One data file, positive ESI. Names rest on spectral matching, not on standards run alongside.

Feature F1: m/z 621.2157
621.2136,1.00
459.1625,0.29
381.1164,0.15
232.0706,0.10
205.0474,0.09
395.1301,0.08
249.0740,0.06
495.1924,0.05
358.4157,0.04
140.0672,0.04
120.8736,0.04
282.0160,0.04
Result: Ion C28H38NaO14+, likely [M+Na]+ of C28H38O14; structure open. Likely class: Lignan glycosides. Estimated probability 0.96. Retention time: 260 s.
Chance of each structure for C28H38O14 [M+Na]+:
  COc1cc(C=CCO)cc(OC)c1OC(CO)C(O)c1cc(OC)c(OC2OC(CO)C(O)C(O)C2O)c(OC)c1 (44%)
  COc1cc(C(O)C(COC2OC(CO)C(O)C(O)C2O)Oc2c(OC)cc(CC=CO)cc2OC)cc(OC)c1O (4%)
  COc1cc(OC(CO)C(O)c2cc(OC)c(OC3OC(CO)C(O)C(O)C3O)c(OC)c2)c(OC)cc1C=CCO (4%)
  other (48%)
Annotated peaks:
  205.0474 C9H10NaO4+
  232.0706 C11H13NaO4+•
  249.0740 C11H14NaO5+
  395.1301 C17H24NaO9+
  459.1625 C22H28NaO9+ (loss of C6H10O5)
  621.2136 precursor

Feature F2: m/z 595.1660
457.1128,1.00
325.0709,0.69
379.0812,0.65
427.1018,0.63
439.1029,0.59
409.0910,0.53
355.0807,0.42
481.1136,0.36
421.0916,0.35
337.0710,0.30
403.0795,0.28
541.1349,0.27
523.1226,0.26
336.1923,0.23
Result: Vicenin 2, C27H30O15, [M+H]+, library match (level 2). SMILES O=c1cc(-c2ccc(O)cc2)oc2c(C3OC(CO)C(O)C(O)C3O)c(O)c(C3OC(CO)C(O)C(O)C3O)c(O)c12 Alternative with the same formula: 5,7-dihydroxy-3-(4-hydroxyphenyl)-6,8-bis[3,4,5-trihydroxy-6-(hydroxymethyl)oxan-2-yl]chromen-4-one (O=c1c(-c2ccc(O)cc2)coc2c(C3OC(CO)C(O)C(O)C3O)c(O)c(C3OC(CO)C(O)C(O)C3O)c(O)c12). Retention time: 229 s.
Annotated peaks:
  325.0709 C18H13O6+
  337.0710 C19H13O6+
  355.0807 C19H15O7+
  427.1018 C22H19O9+ (loss of C5H12O6)
  457.1128 C23H21O10+ (loss of C4H10O5)
  481.1136 C25H21O10+ (loss of C2H10O5)
  523.1226 C27H23O11+ (loss of H8O4)
  541.1349 C27H25O12+ (loss of 3 H2O)

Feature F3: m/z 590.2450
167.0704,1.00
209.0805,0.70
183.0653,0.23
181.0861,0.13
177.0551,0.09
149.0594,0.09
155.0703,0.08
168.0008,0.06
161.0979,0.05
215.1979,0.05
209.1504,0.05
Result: Ion C26H40NO14+, likely [M+NH4]+ of C26H36O14; structure open. Estimated probability 0.94. Retention time: 232 s.
Chance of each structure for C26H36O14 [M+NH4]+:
  COC(=O)C1=C(C)C(O)CC1C(CO)C(=O)OC1C2C=COC(OC3OC(CO)C(O)C(O)C3O)C2C2(C)OC12 (11%)
  COc1cc(C(OC2OC(CO)C(O)C(O)C2O)C(CO)Oc2c(OC)cc(CO)cc2OC)cc(OC)c1O (in silico) (6%)
  COc1cc(C(O)C(CO)Oc2c(OC)cc(COC3OC(CO)C(O)C(O)C3O)cc2OC)cc(OC)c1O (in silico) (3%)
  other (80%)
Annotated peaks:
  149.0594 C9H9O2+
  155.0703 C8H11O3+
  167.0704 C9H11O3+
  177.0551 C10H9O3+
  181.0861 C10H13O3+
  183.0653 C9H11O4+
  209.0805 C11H13O4+

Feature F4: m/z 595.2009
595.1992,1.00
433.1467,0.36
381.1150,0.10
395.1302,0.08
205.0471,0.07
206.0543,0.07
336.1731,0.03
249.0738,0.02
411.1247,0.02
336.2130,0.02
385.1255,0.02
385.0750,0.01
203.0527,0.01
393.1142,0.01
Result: Ion C26H36NaO14+, likely [M+Na]+ of C26H36O14; structure open. Likely class: Lignan glycosides. Estimated probability 0.96. Retention time: 231 s.
Chance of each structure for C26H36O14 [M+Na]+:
  COc1cc(CO)cc(OC)c1OC(CO)C(O)c1cc(OC)c(OC2OC(CO)C(O)C(O)C2O)c(OC)c1 (in silico) (20%)
  other (80%)
Annotated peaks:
  205.0471 C9H10NaO4+
  206.0543 C9H11NaO4+•
  249.0738 C11H14NaO5+
  381.1150 C16H22NaO9+
  385.1255 C19H22NaO7+
  395.1302 C17H24NaO9+
  411.1247 C17H24NaO10+ (loss of C9H12O4)
  433.1467 C20H26NaO9+ (loss of C6H10O5)
  595.1992 precursor

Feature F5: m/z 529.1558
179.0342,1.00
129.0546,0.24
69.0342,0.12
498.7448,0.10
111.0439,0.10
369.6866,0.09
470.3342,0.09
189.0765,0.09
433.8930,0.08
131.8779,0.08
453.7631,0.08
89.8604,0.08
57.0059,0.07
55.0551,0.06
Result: Ion C23H29O14+, likely [M+H]+ of C23H28O14; structure open. Estimated probability 0.94. Retention time: 256 s.
Annotated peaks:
  55.0551 C4H7+
  69.0342 C4H5O+
  111.0439 C6H7O2+
  129.0546 C6H9O3+
  179.0342 C9H7O4+
  189.0765 C8H13O5+

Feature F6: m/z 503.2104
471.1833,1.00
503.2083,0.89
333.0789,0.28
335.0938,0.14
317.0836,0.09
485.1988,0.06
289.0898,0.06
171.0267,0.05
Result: Ion C21H36NaO12+, likely [M+Na]+ of C21H36O12; structure open. Estimated probability 0.98. Retention time: 256 s.
Annotated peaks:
  171.0267 C5H8NaO5+
  289.0898 C10H18NaO8+
  317.0836 C11H18NaO9+ (loss of C10H18O3)
  333.0789 C11H18NaO10+ (loss of C10H18O2)
  335.0938 C11H20NaO10+ (loss of C10H16O2)
  471.1833 C20H32NaO11+ (loss of CH4O)
  485.1988 C21H34NaO11+ (loss of H2O)
  503.2083 precursor

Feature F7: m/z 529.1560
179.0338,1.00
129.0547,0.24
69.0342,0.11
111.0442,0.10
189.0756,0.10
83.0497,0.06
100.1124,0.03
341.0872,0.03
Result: The ion is C23H29O14+. Estimated probability 1.00. Retention time: 252 s.
Annotated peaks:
  69.0342 C4H5O+
  83.0497 C5H7O+
  111.0442 C6H7O2+
  129.0547 C6H9O3+
  179.0338 C9H7O4+
  189.0756 C8H13O5+

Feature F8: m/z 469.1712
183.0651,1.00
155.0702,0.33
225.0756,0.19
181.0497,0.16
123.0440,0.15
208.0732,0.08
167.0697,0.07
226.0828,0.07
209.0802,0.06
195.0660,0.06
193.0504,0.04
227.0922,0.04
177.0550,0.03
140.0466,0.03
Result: The ion is C22H29O11+. Estimated probability 0.98. Retention time: 245 s.
Annotated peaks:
  123.0440 C7H7O2+
  155.0702 C8H11O3+
  167.0697 C9H11O3+
  181.0497 C9H9O4+
  183.0651 C9H11O4+
  195.0660 C10H11O4+
  209.0802 C11H13O4+
  225.0756 C11H13O5+

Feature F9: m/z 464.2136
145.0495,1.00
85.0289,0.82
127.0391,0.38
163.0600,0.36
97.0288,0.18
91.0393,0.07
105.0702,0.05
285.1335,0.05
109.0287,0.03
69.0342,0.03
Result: Ion C20H34NO11+, likely [M+NH4]+ of C20H30O11; structure open. Likely class: Organooxygen compounds. Estimated probability 1.00. Retention time: 234 s.
Chance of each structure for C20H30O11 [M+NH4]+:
  OCC1OC(OCC2OC(OCCc3ccccc3)C(O)C(O)C2O)C(O)C(O)C1O (13%)
  Phenethyl sophoroside, OCC1OC(OC2C(OCCc3ccccc3)OC(CO)C(O)C2O)C(O)C(O)C1O (7%)
  other (80%)
Annotated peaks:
  85.0289 C4H5O2+
  91.0393 C3H7O3+
  97.0288 C5H5O2+
  105.0702 C8H9+
  127.0391 C6H7O3+
  145.0495 C6H9O4+
  163.0600 C6H11O5+
  285.1335 C14H21O6+ (loss of C6H13NO5)

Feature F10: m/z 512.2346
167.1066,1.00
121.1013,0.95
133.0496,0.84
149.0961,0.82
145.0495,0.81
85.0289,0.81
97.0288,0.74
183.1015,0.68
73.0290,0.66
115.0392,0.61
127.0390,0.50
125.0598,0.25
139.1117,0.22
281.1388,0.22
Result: Ion C21H38NO13+, likely [M+NH4]+ of C21H34O13; structure open. Estimated probability 0.99. Retention time: 259 s.
Annotated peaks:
  73.0290 C3H5O2+
  85.0289 C4H5O2+
  97.0288 C5H5O2+
  115.0392 C5H7O3+
  121.1013 C9H13+
  125.0598 C7H9O2+
  127.0390 C6H7O3+
  133.0496 C5H9O4+
  139.1117 C9H15O+
  145.0495 C6H9O4+
  149.0961 C10H13O+
  167.1066 C10H15O2+
  183.1015 C10H15O3+
  281.1388 C15H21O5+

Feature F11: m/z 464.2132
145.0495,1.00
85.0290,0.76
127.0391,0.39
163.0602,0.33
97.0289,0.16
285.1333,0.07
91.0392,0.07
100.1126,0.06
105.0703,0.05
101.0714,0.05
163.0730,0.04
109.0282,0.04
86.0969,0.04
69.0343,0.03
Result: The ion is C20H34NO11+. Likely class: Organooxygen compounds. Estimated probability 1.00. Retention time: 236 s.
Annotated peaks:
  85.0290 C4H5O2+
  91.0392 C3H7O3+
  97.0289 C5H5O2+
  105.0703 C8H9+
  109.0282 C6H5O2+
  127.0391 C6H7O3+
  145.0495 C6H9O4+
  163.0602 C6H11O5+
  285.1333 C14H21O6+ (loss of C6H13NO5)

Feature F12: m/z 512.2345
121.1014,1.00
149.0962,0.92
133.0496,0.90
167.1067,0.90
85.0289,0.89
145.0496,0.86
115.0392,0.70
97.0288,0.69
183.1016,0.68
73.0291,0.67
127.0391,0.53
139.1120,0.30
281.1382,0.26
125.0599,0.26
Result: Ion C21H38NO13+, likely [M+NH4]+ of C21H34O13; structure open. Estimated probability 0.99. Retention time: 258 s.
Annotated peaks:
  73.0291 C3H5O2+
  85.0289 C4H5O2+
  97.0288 C5H5O2+
  115.0392 C5H7O3+
  121.1014 C9H13+
  125.0599 C7H9O2+
  127.0391 C6H7O3+
  133.0496 C5H9O4+
  139.1120 C9H15O+
  145.0496 C6H9O4+
  149.0962 C10H13O+
  167.1067 C10H15O2+
  183.1016 C10H15O3+
  281.1382 C15H21O5+

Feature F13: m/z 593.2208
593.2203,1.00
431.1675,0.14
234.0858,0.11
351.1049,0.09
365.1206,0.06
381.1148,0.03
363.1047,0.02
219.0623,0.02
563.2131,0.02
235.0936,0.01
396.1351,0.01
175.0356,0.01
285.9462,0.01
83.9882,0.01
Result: Ion C27H38NaO13+, likely [M+Na]+ of C27H38O13; structure open. Estimated probability 0.99. Retention time: 248 s.
Chance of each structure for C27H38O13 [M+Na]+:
  COc1cc(C(O)C(CO)Oc2c(OC)cc(CCCO)cc2OC)ccc1OC1OC(CO)C(O)C(O)C1O (43%)
  other (57%)
Annotated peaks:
  219.0623 C10H12NaO4+
  234.0858 C11H15NaO4+•
  235.0936 C11H16NaO4+
  351.1049 C15H20NaO8+
  363.1047 C16H20NaO8+
  365.1206 C16H22NaO8+
  381.1148 C16H22NaO9+
  431.1675 C21H28NaO8+ (loss of C6H10O5)
  563.2131 C26H36NaO12+ (loss of CH2O)
  593.2203 precursor

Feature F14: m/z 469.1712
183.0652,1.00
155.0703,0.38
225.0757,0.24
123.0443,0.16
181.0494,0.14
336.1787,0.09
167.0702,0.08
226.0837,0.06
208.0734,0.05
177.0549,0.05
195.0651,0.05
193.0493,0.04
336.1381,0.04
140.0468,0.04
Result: Ion C22H29O11+, likely [M+H]+ of C22H28O11; structure open. Estimated probability 0.96. Retention time: 244 s.
Chance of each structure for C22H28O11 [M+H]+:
  COc1cc(C(=O)C(CO)Oc2c(OC)cc(C(O)C(O)CO)cc2OC)cc(OC)c1O (in silico) (13%)
  other (87%)
Annotated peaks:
  123.0443 C7H7O2+
  155.0703 C8H11O3+
  167.0702 C9H11O3+
  177.0549 C10H9O3+
  181.0494 C9H9O4+
  183.0652 C9H11O4+
  193.0493 C10H9O4+
  195.0651 C10H11O4+
  225.0757 C11H13O5+

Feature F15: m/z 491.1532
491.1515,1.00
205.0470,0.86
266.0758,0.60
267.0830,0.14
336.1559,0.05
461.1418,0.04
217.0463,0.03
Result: Ion C22H28NaO11+, likely [M+Na]+ of C22H28O11; structure open. Estimated probability 0.97. Retention time: 243 s.
Chance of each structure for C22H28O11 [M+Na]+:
  COc1cc(C(=O)C(CO)Oc2c(OC)cc(C(O)C(O)CO)cc2OC)cc(OC)c1O (in silico) (19%)
  other (81%)
Annotated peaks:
  205.0470 C9H10NaO4+
  266.0758 C11H15NaO6+•
  267.0830 C11H16NaO6+
  461.1418 C21H26NaO10+ (loss of CH2O)
  491.1515 precursor

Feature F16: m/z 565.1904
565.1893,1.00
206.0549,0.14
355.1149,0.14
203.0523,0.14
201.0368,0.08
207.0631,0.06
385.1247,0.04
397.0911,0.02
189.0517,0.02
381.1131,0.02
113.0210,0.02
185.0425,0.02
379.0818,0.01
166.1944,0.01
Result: Ion C25H34NaO13+, likely [M+Na]+ of C25H34O13; structure open. Estimated probability 0.97. Retention time: 245 s.
Chance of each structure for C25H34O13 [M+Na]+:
  COc1cc(C(OC2OC(CO)C(O)C(O)C2O)C(CO)Oc2c(OC)cc(CO)cc2OC)ccc1O (in silico) (20%)
  other (80%)
Annotated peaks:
  113.0210 C3H6NaO3+
  185.0425 C6H10NaO5+
  189.0517 C9H10NaO3+
  201.0368 C6H10NaO6+
  203.0523 C6H12NaO6+
  206.0549 C9H11NaO4+•
  207.0631 C9H12NaO4+
  355.1149 C18H20NaO6+
  385.1247 C19H22NaO7+ (loss of C6H12O6)
  565.1893 precursor

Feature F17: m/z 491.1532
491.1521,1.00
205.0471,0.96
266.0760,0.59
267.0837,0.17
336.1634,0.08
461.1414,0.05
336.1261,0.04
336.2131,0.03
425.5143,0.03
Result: Ion C22H28NaO11+, likely [M+Na]+ of C22H28O11; structure open. Estimated probability 0.97. Retention time: 244 s.
Chance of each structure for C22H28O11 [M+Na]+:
  COc1cc(C(=O)C(CO)Oc2c(OC)cc(C(O)C(O)CO)cc2OC)cc(OC)c1O (in silico) (19%)
  other (81%)
Annotated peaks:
  205.0471 C9H10NaO4+
  266.0760 C11H15NaO6+•
  267.0837 C11H16NaO6+
  461.1414 C21H26NaO10+ (loss of CH2O)
  491.1521 precursor

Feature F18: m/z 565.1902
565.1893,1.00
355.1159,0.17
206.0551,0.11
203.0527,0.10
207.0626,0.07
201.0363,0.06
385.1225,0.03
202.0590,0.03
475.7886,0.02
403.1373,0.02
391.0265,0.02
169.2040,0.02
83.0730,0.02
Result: Ion C25H34NaO13+, likely [M+Na]+ of C25H34O13; structure open. Estimated probability 0.96. Retention time: 246 s.
Chance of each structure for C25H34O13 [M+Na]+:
  COc1cc(C(OC2OC(CO)C(O)C(O)C2O)C(CO)Oc2c(OC)cc(CO)cc2OC)ccc1O (in silico) (20%)
  other (80%)
Annotated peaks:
  201.0363 C6H10NaO6+
  203.0527 C6H12NaO6+
  206.0551 C9H11NaO4+•
  207.0626 C9H12NaO4+
  355.1159 C18H20NaO6+
  391.0265 C15H12NaO11+ (loss of C10H22O2)
  403.1373 C19H24NaO8+ (loss of C6H10O5)
  565.1893 precursor

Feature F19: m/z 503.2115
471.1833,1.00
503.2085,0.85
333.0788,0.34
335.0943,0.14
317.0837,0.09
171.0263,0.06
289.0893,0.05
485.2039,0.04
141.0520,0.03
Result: Ion C21H36NaO12+, likely [M+Na]+ of C21H36O12; structure open. Estimated probability 0.98. Retention time: 255 s.
Annotated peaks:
  171.0263 C5H8NaO5+
  289.0893 C10H18NaO8+
  317.0837 C11H18NaO9+ (loss of C10H18O3)
  333.0788 C11H18NaO10+ (loss of C10H18O2)
  335.0943 C11H20NaO10+ (loss of C10H16O2)
  471.1833 C20H32NaO11+ (loss of CH4O)
  503.2085 precursor

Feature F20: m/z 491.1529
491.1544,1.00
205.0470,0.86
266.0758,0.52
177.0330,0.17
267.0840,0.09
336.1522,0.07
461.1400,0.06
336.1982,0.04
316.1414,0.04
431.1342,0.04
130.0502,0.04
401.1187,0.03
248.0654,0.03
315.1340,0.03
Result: Ion C22H28NaO11+, likely [M+Na]+ of C22H28O11; structure open. Estimated probability 0.95. Retention time: 244 s.
Chance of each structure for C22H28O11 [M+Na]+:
  COc1cc(C(=O)C(CO)Oc2c(OC)cc(C(O)C(O)CO)cc2OC)cc(OC)c1O (in silico) (19%)
  other (81%)
Annotated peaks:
  205.0470 C9H10NaO4+
  266.0758 C11H15NaO6+•
  267.0840 C11H16NaO6+
  431.1342 C22H23O9+ (loss of H5NaO2)
  461.1400 C21H26NaO10+ (loss of CH2O)
  491.1544 precursor

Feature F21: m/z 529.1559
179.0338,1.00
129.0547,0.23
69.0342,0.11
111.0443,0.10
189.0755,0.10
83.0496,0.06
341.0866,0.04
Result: The ion is C23H29O14+. Estimated probability 1.00. Retention time: 253 s.
Annotated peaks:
  69.0342 C4H5O+
  83.0496 C5H7O+
  111.0443 C6H7O2+
  129.0547 C6H9O3+
  179.0338 C9H7O4+
  189.0755 C8H13O5+

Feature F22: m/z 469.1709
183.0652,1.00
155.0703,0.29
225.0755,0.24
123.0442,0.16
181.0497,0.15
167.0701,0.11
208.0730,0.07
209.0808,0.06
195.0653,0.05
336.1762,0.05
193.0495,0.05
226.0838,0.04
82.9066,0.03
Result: Ion C22H29O11+, likely [M+H]+ of C22H28O11; structure open. Estimated probability 0.96. Retention time: 243 s.
Chance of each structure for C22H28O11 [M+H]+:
  COc1cc(C(=O)C(CO)Oc2c(OC)cc(C(O)C(O)CO)cc2OC)cc(OC)c1O (in silico) (13%)
  other (87%)
Annotated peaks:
  123.0442 C7H7O2+
  155.0703 C8H11O3+
  167.0701 C9H11O3+
  181.0497 C9H9O4+
  183.0652 C9H11O4+
  193.0495 C10H9O4+
  195.0653 C10H11O4+
  209.0808 C11H13O4+
  225.0755 C11H13O5+

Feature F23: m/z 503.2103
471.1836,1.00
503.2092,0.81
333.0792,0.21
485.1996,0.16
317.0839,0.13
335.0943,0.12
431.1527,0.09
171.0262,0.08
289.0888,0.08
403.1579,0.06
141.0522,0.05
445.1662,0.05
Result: Ion C21H36NaO12+, likely [M+Na]+ of C21H36O12; structure open. Estimated probability 0.98. Retention time: 260 s.
Annotated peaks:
  141.0522 C5H10NaO3+
  171.0262 C5H8NaO5+
  289.0888 C10H18NaO8+
  317.0839 C11H18NaO9+ (loss of C10H18O3)
  333.0792 C11H18NaO10+ (loss of C10H18O2)
  335.0943 C11H20NaO10+ (loss of C10H16O2)
  403.1579 C16H28NaO10+ (loss of C5H8O2)
  431.1527 C17H28NaO11+ (loss of C4H8O)
  445.1662 C18H30NaO11+ (loss of C3H6O)
  471.1836 C20H32NaO11+ (loss of CH4O)
  485.1996 C21H34NaO11+ (loss of H2O)
  503.2092 precursor

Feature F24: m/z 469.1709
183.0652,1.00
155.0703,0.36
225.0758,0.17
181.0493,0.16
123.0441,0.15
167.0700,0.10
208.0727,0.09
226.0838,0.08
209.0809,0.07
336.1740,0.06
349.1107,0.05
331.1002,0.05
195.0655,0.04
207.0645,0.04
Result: Ion C22H29O11+, likely [M+H]+ of C22H28O11; structure open. Estimated probability 0.96. Retention time: 242 s.
Chance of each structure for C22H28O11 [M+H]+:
  COc1cc(C(=O)C(CO)Oc2c(OC)cc(C(O)C(O)CO)cc2OC)cc(OC)c1O (in silico) (13%)
  other (87%)
Annotated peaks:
  123.0441 C7H7O2+
  155.0703 C8H11O3+
  167.0700 C9H11O3+
  181.0493 C9H9O4+
  183.0652 C9H11O4+
  195.0655 C10H11O4+
  207.0645 C11H11O4+
  209.0809 C11H13O4+
  225.0758 C11H13O5+

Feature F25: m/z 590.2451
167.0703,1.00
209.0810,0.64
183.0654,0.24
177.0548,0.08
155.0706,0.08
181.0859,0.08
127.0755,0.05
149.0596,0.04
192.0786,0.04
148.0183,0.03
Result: Ion C26H40NO14+, likely [M+NH4]+ of C26H36O14; structure open. Estimated probability 0.95. Retention time: 231 s.
Chance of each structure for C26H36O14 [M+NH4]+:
  COC(=O)C1=C(C)C(O)CC1C(CO)C(=O)OC1C2C=COC(OC3OC(CO)C(O)C(O)C3O)C2C2(C)OC12 (11%)
  COc1cc(C(OC2OC(CO)C(O)C(O)C2O)C(CO)Oc2c(OC)cc(CO)cc2OC)cc(OC)c1O (in silico) (6%)
  COc1cc(C(O)C(CO)Oc2c(OC)cc(COC3OC(CO)C(O)C(O)C3O)cc2OC)cc(OC)c1O (in silico) (3%)
  other (80%)
Annotated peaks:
  127.0755 C7H11O2+
  149.0596 C9H9O2+
  155.0706 C8H11O3+
  167.0703 C9H11O3+
  177.0548 C10H9O3+
  181.0859 C10H13O3+
  183.0654 C9H11O4+
  209.0810 C11H13O4+

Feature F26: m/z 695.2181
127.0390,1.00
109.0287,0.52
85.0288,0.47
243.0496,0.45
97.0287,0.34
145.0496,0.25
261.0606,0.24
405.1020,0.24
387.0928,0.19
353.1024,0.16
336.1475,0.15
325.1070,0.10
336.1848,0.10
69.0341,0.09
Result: The ion is C32H39O17+. Estimated probability 0.98. Retention time: 258 s.
Annotated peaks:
  69.0341 C4H5O+
  85.0288 C4H5O2+
  97.0287 C5H5O2+
  109.0287 C6H5O2+
  127.0390 C6H7O3+
  145.0496 C6H9O4+
  243.0496 C10H11O7+
  261.0606 C10H13O8+
  325.1070 C19H17O5+
  353.1024 C20H17O6+
  387.0928 C16H19O11+
  405.1020 C16H21O12+

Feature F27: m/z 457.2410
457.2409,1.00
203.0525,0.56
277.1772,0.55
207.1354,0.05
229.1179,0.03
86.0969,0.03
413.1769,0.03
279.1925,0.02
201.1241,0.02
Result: Ion C21H38NaO9+, likely [M+Na]+ of C21H38O9; structure open. Likely class: Prenol lipids. Estimated probability 0.99. Retention time: 254 s.
Annotated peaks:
  203.0525 C6H12NaO6+
  207.1354 C11H20NaO2+
  277.1772 C15H26NaO3+ (loss of C6H12O6)
  413.1769 C18H30NaO9+ (loss of C3H8)
  457.2409 precursor

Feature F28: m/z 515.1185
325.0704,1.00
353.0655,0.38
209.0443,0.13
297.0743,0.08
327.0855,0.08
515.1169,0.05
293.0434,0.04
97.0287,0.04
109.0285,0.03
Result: Best ion formula, uncertain: C25H23O12+. Estimated probability 0.70. Retention time: 246 s.
Annotated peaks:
  97.0287 C5H5O2+
  209.0443 C10H9O5+
  293.0434 C17H9O5+
  325.0704 C18H13O6+ (loss of C7H10O6)
  327.0855 C18H15O6+ (loss of C7H8O6)
  353.0655 C19H13O7+ (loss of C6H10O5)
  515.1169 precursor

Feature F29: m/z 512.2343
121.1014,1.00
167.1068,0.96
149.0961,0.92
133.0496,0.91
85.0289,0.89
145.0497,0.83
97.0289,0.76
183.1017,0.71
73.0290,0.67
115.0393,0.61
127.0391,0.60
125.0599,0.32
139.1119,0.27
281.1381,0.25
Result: Ion C21H38NO13+, likely [M+NH4]+ of C21H34O13; structure open. Estimated probability 0.99. Retention time: 260 s.
Annotated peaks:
  73.0290 C3H5O2+
  85.0289 C4H5O2+
  97.0289 C5H5O2+
  115.0393 C5H7O3+
  121.1014 C9H13+
  125.0599 C7H9O2+
  127.0391 C6H7O3+
  133.0496 C5H9O4+
  139.1119 C9H15O+
  145.0497 C6H9O4+
  149.0961 C10H13O+
  167.1068 C10H15O2+
  183.1017 C10H15O3+
  281.1381 C15H21O5+

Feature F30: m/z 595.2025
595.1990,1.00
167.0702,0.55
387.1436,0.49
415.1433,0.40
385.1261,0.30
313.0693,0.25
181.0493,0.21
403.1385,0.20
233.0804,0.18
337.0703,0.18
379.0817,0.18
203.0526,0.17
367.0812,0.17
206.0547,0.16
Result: The ion is C28H35O14+. Estimated probability 0.94. Retention time: 241 s.
Annotated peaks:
  167.0702 C9H11O3+
  181.0493 C9H9O4+
  233.0804 C13H13O4+
  313.0693 C17H13O6+
  387.1436 C21H23O7+
  403.1385 C21H23O8+ (loss of C7H12O6)
  415.1433 C15H27O13+ (loss of C13H8O)
  595.1990 precursor

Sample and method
Species: Leucanthemum
Instrument: Orbitrap Fusion
Study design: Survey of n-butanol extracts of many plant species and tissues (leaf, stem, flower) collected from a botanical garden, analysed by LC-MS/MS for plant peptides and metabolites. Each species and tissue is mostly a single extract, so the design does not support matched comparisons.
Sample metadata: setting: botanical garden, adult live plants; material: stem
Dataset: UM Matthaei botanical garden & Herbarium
